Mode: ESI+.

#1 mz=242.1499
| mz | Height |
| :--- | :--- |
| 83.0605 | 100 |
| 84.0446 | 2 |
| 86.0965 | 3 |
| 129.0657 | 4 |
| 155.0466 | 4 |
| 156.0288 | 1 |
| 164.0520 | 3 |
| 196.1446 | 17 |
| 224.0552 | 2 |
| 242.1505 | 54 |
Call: Ion formula C11H20N3O3+; adduct and structure open. Retention 3.5 min.
Assigned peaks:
  242.1505: precursor
  196.1446: C10H18N3O+ loss of CH2O2
  83.0605: C4H7N2+

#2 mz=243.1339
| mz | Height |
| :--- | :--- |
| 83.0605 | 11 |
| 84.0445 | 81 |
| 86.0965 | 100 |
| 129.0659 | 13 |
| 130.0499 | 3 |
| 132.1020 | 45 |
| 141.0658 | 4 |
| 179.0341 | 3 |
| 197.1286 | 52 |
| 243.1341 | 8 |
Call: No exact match. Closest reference: Pyroglutamylvaline, CC(C)C(NC(=O)C1CCC(=O)N1)C(=O)O ([M+H]+ 229.1183), shifted by +14.0157 (+CH2). That gives C11H18N2O4 ([M+H]+). Suggests one more CH2 (methylated form or homolog). Treat the relationship as a lead only. Retention 3.5 min.
Assigned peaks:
  243.1341: precursor
  197.1286: C10H17N2O2+ loss of CH2O2
  132.1020: C6H14NO2+
  129.0659: C5H9N2O2+
  86.0965: C5H12N+
  84.0445: C4H6NO+

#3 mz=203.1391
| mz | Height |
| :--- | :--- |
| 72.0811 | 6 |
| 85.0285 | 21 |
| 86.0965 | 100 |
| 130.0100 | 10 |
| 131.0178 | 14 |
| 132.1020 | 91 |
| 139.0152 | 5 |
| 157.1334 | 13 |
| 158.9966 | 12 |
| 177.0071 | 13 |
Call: C9H19N2O3+; most likely C9H18N2O3 as [M+H]+. No structure assigned. Class: Carboxylic acids and derivatives. Retention 3.5 min.
Assigned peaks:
  157.1334: C8H17N2O+ loss of CH2O2
  132.1020: C6H14NO2+ loss of C3H5NO
  86.0965: C5H12N+
  85.0285: C4H5O2+
  72.0811: C4H10N+

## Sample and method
Source: Solanum lycopersicum
MS platform: Q Exactive
Study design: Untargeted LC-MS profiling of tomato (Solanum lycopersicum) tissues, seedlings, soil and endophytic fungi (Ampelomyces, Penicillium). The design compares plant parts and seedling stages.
Extract: methanol-water (1:1)
Material: Seed
Method: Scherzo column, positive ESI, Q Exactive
Study: Tomato Endophyte Positive Mode
Repository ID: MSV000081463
